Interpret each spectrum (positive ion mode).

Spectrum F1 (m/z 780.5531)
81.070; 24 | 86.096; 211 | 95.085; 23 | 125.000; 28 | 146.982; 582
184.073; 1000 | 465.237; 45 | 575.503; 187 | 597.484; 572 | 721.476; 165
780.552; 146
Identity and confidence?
Composition C42H80NNaO8P+; not identified further. It comes off at 33.8 min.
Assigned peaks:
  86.096: C5H12N+
  146.982: C2H5NaO4P+
  465.237: C23H39NaO6P+
  575.503: C37H67O4+
  721.476: C39H71NaO8P+ (loss of C3H9N)
  780.552: C42H80NNaO8P+ precursor

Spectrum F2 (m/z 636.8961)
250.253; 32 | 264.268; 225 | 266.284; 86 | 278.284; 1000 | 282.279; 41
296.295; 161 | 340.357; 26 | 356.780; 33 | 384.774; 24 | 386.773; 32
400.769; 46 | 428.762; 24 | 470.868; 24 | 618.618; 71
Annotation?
No annotation. It comes off at 33.7 min.

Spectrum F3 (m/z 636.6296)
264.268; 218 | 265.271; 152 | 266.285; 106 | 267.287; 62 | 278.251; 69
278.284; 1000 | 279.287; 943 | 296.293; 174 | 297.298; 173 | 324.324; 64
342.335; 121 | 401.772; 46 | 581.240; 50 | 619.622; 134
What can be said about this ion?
[M+H]+ of Cer 41:1;O2, C41H81NO3. It comes off at 33.7 min.
Assigned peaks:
  264.268: C18H34N+
  278.284: C19H36N+
  296.293: C19H38NO+
  324.324: C21H42NO+
  342.335: C21H44NO2+

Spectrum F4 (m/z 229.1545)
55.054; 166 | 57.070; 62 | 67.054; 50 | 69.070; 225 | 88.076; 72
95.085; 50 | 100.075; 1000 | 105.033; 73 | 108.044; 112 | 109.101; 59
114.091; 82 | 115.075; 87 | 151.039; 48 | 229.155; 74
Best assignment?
Best ion formula, uncertain: C11H21N2O3+. It comes off at 33.8 min.
Assigned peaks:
  55.054: C4H7+
  57.070: C4H9+
  67.054: C5H7+
  69.070: C5H9+
  88.076: C4H10NO+
  95.085: C7H11+
  100.075: C5H10NO+
  105.033: C7H5O+
  108.044: C6H6NO+
  109.101: C8H13+
  114.091: C6H12NO+
  115.075: C6H11O2+
  229.155: C11H21N2O3+ precursor

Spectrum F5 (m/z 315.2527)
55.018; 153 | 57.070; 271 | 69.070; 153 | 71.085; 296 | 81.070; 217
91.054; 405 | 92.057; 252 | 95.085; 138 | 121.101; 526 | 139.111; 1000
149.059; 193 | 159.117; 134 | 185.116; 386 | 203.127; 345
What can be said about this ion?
[M+H]+ of C18H34O4. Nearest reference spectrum Dibutyl sebacate, CCCCOC(=O)CCCCCCCCC(=O)OCCCC; the fit is partial, so an isomer is as likely. It comes off at 33.8 min.
Assigned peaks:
  55.018: C3H3O+
  57.070: C4H9+
  69.070: C5H9+
  81.070: C6H9+
  91.054: C7H7+
  95.085: C7H11+
  121.101: C9H13+
  139.111: C9H15O+
  185.116: C10H17O3+
  203.127: C10H19O4+

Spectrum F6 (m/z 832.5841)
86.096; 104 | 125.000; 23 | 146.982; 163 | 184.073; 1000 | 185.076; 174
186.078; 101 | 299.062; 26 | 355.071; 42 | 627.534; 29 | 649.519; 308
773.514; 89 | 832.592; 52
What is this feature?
C48H83NO8P+; most likely C48H82NO8P as [M+H]+. No structure assigned. It comes off at 33.7 min.
Assigned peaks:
  86.096: C5H12N+
  184.073: C5H15NO4P+
  355.071: C19H16O5P+
  649.519: C43H69O4+
  832.592: C48H83NO8P+ precursor

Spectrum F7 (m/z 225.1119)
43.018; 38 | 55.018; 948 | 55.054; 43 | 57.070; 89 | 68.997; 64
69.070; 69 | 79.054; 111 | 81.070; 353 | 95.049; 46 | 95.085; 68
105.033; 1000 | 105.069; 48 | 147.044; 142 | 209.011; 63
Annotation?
C12H17O4+; most likely C12H16O4 as [M+H]+. No structure assigned. It comes off at 33.8 min.
Structure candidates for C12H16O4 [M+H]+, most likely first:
  0.10 (2-prop-2-enoyloxycyclohexyl) prop-2-enoate, C=CC(=O)OC1CCCCC1OC(=O)C=C
  0.08 (4-prop-2-enoyloxycyclohexyl) prop-2-enoate, C=CC(=O)OC1CCC(OC(=O)C=C)CC1
  0.03 (3-prop-2-enoyloxycyclohexyl) prop-2-enoate, C=CC(=O)OC1CCCC(OC(=O)C=C)C1
  0.79 other
Assigned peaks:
  55.018: C3H3O+
  55.054: C4H7+
  57.070: C4H9+
  68.997: C3HO2+
  69.070: C5H9+
  79.054: C6H7+
  81.070: C6H9+
  95.049: C6H7O+
  95.085: C7H11+
  105.033: C7H5O+
  105.069: C8H9+
  147.044: C9H7O2+ (loss of C3H10O2)

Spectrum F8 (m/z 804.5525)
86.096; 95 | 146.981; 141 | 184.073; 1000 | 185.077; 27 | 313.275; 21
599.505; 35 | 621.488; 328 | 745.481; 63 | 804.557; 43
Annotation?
[M+H]+ of PC 38:7, C46H78NO8P. It comes off at 33.7 min.
Assigned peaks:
  86.096: C5H12N+
  184.073: C5H15NO4P+
  804.557: C46H79NO8P+ precursor

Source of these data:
Source: Homo sapiens
Mass spectrometer: Orbitrap Eclipse
Material: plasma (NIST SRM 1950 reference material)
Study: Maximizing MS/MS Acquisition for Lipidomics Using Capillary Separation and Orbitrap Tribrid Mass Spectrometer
